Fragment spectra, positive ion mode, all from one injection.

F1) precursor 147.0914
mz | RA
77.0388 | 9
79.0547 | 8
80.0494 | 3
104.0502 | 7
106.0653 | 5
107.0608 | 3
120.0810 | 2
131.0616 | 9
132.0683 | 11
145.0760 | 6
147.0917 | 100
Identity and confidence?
The ion is C9H11N2+. Elutes at 1281 s.
Peak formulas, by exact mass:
  77.0388 C6H5+ loss of C3H6N2
  79.0547 C6H7+ loss of C3H4N2
  80.0494 C5H6N+ loss of C4H5N
  104.0502 C7H6N+ loss of C2H5N
  106.0653 C7H8N+ loss of C2H3N
  107.0608 C6H7N2+ loss of C3H4
  120.0810 C8H10N+ loss of HCN
  131.0616 C8H7N2+ loss of CH4
  132.0683 C8H8N2+•
  147.0917 precursor

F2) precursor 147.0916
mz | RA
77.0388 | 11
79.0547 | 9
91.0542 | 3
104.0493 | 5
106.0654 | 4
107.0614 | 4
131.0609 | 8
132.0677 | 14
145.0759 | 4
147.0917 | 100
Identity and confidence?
The ion is C9H11N2+. Elutes at 1282 s.
Peak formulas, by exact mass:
  77.0388 C6H5+ loss of C3H6N2
  79.0547 C6H7+ loss of C3H4N2
  91.0542 C7H7+ loss of C2H4N2
  104.0493 C7H6N+ loss of C2H5N
  106.0654 C7H8N+ loss of C2H3N
  107.0614 C6H7N2+ loss of C3H4
  131.0609 C8H7N2+ loss of CH4
  132.0677 C8H8N2+•
  147.0917 precursor

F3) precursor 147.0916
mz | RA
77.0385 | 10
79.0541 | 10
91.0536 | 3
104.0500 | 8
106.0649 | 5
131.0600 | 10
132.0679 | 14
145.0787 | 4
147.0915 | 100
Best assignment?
The ion is C9H11N2+. Elutes at 1284 s.
Peak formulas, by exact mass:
  77.0385 C6H5+ loss of C3H6N2
  79.0541 C6H7+ loss of C3H4N2
  91.0536 C7H7+ loss of C2H4N2
  104.0500 C7H6N+ loss of C2H5N
  106.0649 C7H8N+ loss of C2H3N
  131.0600 C8H7N2+ loss of CH4
  132.0679 C8H8N2+•
  147.0915 precursor

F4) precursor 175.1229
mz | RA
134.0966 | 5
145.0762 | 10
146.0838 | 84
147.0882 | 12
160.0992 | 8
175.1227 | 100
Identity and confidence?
C11H15N2+; most likely C11H14N2 as [M+H]+. No structure assigned. Elutes at 1284 s.
Peak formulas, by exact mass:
  134.0966 C9H12N+ loss of C2H3N
  145.0762 C9H9N2+ loss of C2H6
  146.0838 C9H10N2+•
  175.1227 precursor

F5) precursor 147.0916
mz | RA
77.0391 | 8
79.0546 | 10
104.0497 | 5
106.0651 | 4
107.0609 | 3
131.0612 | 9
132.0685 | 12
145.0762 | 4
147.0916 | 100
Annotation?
The ion is C9H11N2+. Elutes at 1296 s.
Peak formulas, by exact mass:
  77.0391 C6H5+ loss of C3H6N2
  79.0546 C6H7+ loss of C3H4N2
  104.0497 C7H6N+ loss of C2H5N
  106.0651 C7H8N+ loss of C2H3N
  107.0609 C6H7N2+ loss of C3H4
  131.0612 C8H7N2+ loss of CH4
  132.0685 C8H8N2+•
  147.0916 precursor

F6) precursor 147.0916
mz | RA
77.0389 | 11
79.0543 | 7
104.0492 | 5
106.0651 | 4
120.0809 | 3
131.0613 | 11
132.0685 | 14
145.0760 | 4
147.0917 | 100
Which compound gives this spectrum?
C9H11N2+; most likely C9H10N2 as [M+H]+. No structure assigned. Elutes at 1297 s.
Peak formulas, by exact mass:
  77.0389 C6H5+ loss of C3H6N2
  79.0543 C6H7+ loss of C3H4N2
  104.0492 C7H6N+ loss of C2H5N
  106.0651 C7H8N+ loss of C2H3N
  120.0809 C8H10N+ loss of HCN
  131.0613 C8H7N2+ loss of CH4
  132.0685 C8H8N2+•
  147.0917 precursor

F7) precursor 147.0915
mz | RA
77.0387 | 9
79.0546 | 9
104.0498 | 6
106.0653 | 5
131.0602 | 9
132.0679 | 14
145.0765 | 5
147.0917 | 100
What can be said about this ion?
The ion is C9H11N2+. Elutes at 1299 s.
Peak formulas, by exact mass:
  77.0387 C6H5+ loss of C3H6N2
  79.0546 C6H7+ loss of C3H4N2
  104.0498 C7H6N+ loss of C2H5N
  106.0653 C7H8N+ loss of C2H3N
  131.0602 C8H7N2+ loss of CH4
  132.0679 C8H8N2+•
  147.0917 precursor

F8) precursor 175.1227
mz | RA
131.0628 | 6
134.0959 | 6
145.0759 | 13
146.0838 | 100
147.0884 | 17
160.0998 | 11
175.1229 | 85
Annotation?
C11H15N2+; most likely C11H14N2 as [M+H]+. No structure assigned. Elutes at 1300 s.
Peak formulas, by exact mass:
  134.0959 C9H12N+ loss of C2H3N
  145.0759 C9H9N2+ loss of C2H6
  146.0838 C9H10N2+•
  160.0998 C10H12N2+•
  175.1229 precursor
Candidates, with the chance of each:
  6-methyl-2-propyl-1H-benzimidazole, CCCc1nc2ccc(C)cc2[nH]1 as [M+H]+ (0.18)
  1-ethyl-2,3-dimethylbenzimidazol-3-ium, CCn1c(C)[n+](C)c2ccccc21 as [M]+ (0.03)
  other (0.79)

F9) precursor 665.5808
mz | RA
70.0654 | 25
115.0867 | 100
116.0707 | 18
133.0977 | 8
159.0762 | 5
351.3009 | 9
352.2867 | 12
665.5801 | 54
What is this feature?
The ion is C40H77N2O5+. Likely class: Carboxylic acids and derivatives. Elutes at 1310 s.
Peak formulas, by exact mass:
  70.0654 C4H8N+
  115.0867 C5H11N2O+
  116.0707 C5H10NO2+
  133.0977 C5H13N2O2+
  159.0762 C6H11N2O3+
  351.3009 C21H39N2O2+
  352.2867 C21H38NO3+
  665.5801 precursor

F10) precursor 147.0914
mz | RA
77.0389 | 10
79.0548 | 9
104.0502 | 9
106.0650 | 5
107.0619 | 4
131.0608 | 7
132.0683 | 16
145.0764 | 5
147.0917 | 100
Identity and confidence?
The ion is C9H11N2+. Elutes at 1311 s.
Peak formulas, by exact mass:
  77.0389 C6H5+ loss of C3H6N2
  79.0548 C6H7+ loss of C3H4N2
  104.0502 C7H6N+ loss of C2H5N
  106.0650 C7H8N+ loss of C2H3N
  131.0608 C8H7N2+ loss of CH4
  132.0683 C8H8N2+•
  147.0917 precursor

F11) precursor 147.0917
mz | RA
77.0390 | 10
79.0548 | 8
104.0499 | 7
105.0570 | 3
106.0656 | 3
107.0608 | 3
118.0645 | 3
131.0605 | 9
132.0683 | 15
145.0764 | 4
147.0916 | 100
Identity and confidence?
C9H11N2+; most likely C9H10N2 as [M+H]+. No structure assigned. Elutes at 1312 s.
Peak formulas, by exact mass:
  77.0390 C6H5+ loss of C3H6N2
  79.0548 C6H7+ loss of C3H4N2
  104.0499 C7H6N+ loss of C2H5N
  105.0570 C7H7N+•
  106.0656 C7H8N+ loss of C2H3N
  107.0608 C6H7N2+ loss of C3H4
  118.0645 C8H8N+ loss of CH3N
  131.0605 C8H7N2+ loss of CH4
  132.0683 C8H8N2+•
  147.0916 precursor

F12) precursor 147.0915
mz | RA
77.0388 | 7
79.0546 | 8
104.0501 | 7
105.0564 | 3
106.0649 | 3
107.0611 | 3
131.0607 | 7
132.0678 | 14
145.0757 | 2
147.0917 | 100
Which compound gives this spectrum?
C9H11N2+; most likely C9H10N2 as [M+H]+. No structure assigned. Elutes at 1314 s.
Peak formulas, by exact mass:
  77.0388 C6H5+ loss of C3H6N2
  79.0546 C6H7+ loss of C3H4N2
  104.0501 C7H6N+ loss of C2H5N
  106.0649 C7H8N+ loss of C2H3N
  107.0611 C6H7N2+ loss of C3H4
  131.0607 C8H7N2+ loss of CH4
  132.0678 C8H8N2+•
  147.0917 precursor

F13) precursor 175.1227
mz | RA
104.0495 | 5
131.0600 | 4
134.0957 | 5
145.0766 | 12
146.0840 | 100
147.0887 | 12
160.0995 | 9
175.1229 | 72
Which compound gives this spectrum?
C11H15N2+; most likely C11H14N2 as [M+H]+. No structure assigned. Elutes at 1315 s.
Peak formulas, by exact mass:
  104.0495 C7H6N+ loss of C4H9N
  131.0600 C8H7N2+ loss of C3H8
  145.0766 C9H9N2+ loss of C2H6
  146.0840 C9H10N2+•
  175.1229 precursor
Candidates, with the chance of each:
  6-methyl-2-propyl-1H-benzimidazole, CCCc1nc2ccc(C)cc2[nH]1 as [M+H]+ (0.19)
  1-ethyl-2,3-dimethylbenzimidazol-3-ium, CCn1c(C)[n+](C)c2ccccc21 as [M]+ (0.03)
  other (0.78)

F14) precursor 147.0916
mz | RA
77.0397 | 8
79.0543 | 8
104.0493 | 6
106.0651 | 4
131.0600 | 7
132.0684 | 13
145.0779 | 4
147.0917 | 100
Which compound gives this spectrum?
The ion is C9H11N2+. Elutes at 1326 s.
Peak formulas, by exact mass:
  77.0397 C6H5+ loss of C3H6N2
  79.0543 C6H7+ loss of C3H4N2
  104.0493 C7H6N+ loss of C2H5N
  106.0651 C7H8N+ loss of C2H3N
  131.0600 C8H7N2+ loss of CH4
  132.0684 C8H8N2+•
  147.0917 precursor

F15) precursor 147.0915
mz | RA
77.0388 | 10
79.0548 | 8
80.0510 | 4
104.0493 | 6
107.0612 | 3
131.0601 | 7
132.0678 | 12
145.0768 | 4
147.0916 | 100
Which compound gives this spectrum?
C9H11N2+; most likely C9H10N2 as [M+H]+. No structure assigned. Elutes at 1327 s.
Peak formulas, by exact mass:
  77.0388 C6H5+ loss of C3H6N2
  79.0548 C6H7+ loss of C3H4N2
  104.0493 C7H6N+ loss of C2H5N
  107.0612 C6H7N2+ loss of C3H4
  131.0601 C8H7N2+ loss of CH4
  132.0678 C8H8N2+•
  147.0916 precursor

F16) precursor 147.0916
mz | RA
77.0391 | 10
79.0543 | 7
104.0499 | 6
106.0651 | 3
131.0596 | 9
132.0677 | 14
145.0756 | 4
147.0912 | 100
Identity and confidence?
C9H11N2+; most likely C9H10N2 as [M+H]+. No structure assigned. Elutes at 1329 s.
Peak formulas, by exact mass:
  77.0391 C6H5+ loss of C3H6N2
  79.0543 C6H7+ loss of C3H4N2
  104.0499 C7H6N+ loss of C2H5N
  106.0651 C7H8N+ loss of C2H3N
  132.0677 C8H8N2+•
  147.0912 precursor

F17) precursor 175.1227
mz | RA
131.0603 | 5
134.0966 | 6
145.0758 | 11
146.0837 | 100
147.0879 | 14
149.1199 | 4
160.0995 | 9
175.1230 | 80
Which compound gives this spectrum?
C11H15N2+; most likely C11H14N2 as [M+H]+. No structure assigned. Elutes at 1330 s.
Peak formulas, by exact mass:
  131.0603 C8H7N2+ loss of C3H8
  134.0966 C9H12N+ loss of C2H3N
  145.0758 C9H9N2+ loss of C2H6
  146.0837 C9H10N2+•
  175.1230 precursor
Candidates, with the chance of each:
  6-methyl-2-propyl-1H-benzimidazole, CCCc1nc2ccc(C)cc2[nH]1 as [M+H]+ (0.18)
  1-ethyl-2,3-dimethylbenzimidazol-3-ium, CCn1c(C)[n+](C)c2ccccc21 as [M]+ (0.03)
  other (0.79)

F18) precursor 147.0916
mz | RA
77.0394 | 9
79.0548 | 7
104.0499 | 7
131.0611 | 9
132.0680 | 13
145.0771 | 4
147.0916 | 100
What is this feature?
C9H11N2+; most likely C9H10N2 as [M+H]+. No structure assigned. Elutes at 1341 s.
Peak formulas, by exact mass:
  77.0394 C6H5+ loss of C3H6N2
  79.0548 C6H7+ loss of C3H4N2
  104.0499 C7H6N+ loss of C2H5N
  131.0611 C8H7N2+ loss of CH4
  132.0680 C8H8N2+•
  147.0916 precursor

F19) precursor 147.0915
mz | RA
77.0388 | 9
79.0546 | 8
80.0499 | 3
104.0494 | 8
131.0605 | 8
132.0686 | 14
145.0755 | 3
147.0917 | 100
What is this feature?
C9H11N2+; most likely C9H10N2 as [M+H]+. No structure assigned. Elutes at 1342 s.
Peak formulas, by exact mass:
  77.0388 C6H5+ loss of C3H6N2
  79.0546 C6H7+ loss of C3H4N2
  80.0499 C5H6N+ loss of C4H5N
  104.0494 C7H6N+ loss of C2H5N
  131.0605 C8H7N2+ loss of CH4
  132.0686 C8H8N2+•
  147.0917 precursor

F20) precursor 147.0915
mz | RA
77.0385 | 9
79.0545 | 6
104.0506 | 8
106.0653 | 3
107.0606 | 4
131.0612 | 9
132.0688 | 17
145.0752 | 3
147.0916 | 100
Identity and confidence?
C9H11N2+; most likely C9H10N2 as [M+H]+. No structure assigned. Elutes at 1343 s.
Peak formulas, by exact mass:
  77.0385 C6H5+ loss of C3H6N2
  79.0545 C6H7+ loss of C3H4N2
  104.0506 C7H6N+ loss of C2H5N
  106.0653 C7H8N+ loss of C2H3N
  107.0606 C6H7N2+ loss of C3H4
  131.0612 C8H7N2+ loss of CH4
  132.0688 C8H8N2+•
  147.0916 precursor

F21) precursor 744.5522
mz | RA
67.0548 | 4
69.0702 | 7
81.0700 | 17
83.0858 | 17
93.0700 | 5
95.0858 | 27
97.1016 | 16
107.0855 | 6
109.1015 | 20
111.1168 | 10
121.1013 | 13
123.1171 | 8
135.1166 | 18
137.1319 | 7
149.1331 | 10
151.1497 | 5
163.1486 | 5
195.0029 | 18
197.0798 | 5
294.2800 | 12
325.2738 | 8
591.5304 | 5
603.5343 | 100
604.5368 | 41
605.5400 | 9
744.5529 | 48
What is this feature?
Level 3: PE 36:2 | C41H78NO8P | [M+H]+. Elutes at 1352 s.
Peak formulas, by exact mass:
  67.0548 C5H7+
  69.0702 C5H9+
  81.0700 C6H9+
  83.0858 C6H11+
  93.0700 C7H9+
  95.0858 C7H11+
  97.1016 C7H13+
  107.0855 C8H11+
  109.1015 C8H13+
  111.1168 C8H15+
  121.1013 C9H13+
  123.1171 C9H15+
  135.1166 C10H15+
  137.1319 C10H17+
  149.1331 C11H17+
  163.1486 C12H19+
  294.2800 C19H36NO+
  325.2738 C20H37O3+
  603.5343 C39H71O4+ loss of C2H8NO4P
  744.5529 precursor

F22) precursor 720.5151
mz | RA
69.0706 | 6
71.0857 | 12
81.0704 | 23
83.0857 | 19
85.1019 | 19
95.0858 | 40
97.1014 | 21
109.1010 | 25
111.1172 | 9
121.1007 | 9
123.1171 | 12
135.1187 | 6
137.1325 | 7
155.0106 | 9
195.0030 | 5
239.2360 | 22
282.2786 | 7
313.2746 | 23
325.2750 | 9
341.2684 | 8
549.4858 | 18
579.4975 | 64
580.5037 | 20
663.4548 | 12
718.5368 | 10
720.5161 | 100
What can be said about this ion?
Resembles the [M+H]+ spectrum of PE 32:0 (m/z 692.5225); the precursor differs by +CO. Ion C38H75NO9P+, neutral C38H74NO9P. The formula is firmer than the structure. Elutes at 1353 s.
Peak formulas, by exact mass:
  71.0857 C5H11+
  81.0704 C6H9+
  83.0857 C6H11+
  85.1019 C6H13+
  95.0858 C7H11+
  97.1014 C7H13+
  109.1010 C8H13+
  111.1172 C8H15+
  123.1171 C9H15+
  137.1325 C10H17+
  282.2786 C18H36NO+
  313.2746 C19H37O3+
  341.2684 C20H37O4+
  579.4975 C36H67O5+ loss of C2H8NO4P
  720.5161 precursor

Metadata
Species: Burkholderia cenocepacia
MS platform: impact II
Preparation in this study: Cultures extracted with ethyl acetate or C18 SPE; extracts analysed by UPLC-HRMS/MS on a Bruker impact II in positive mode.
Extract: ethyl acetate
Method: positive mode, impact II
Medium: M9 minimal medium
Strain: J2315
Data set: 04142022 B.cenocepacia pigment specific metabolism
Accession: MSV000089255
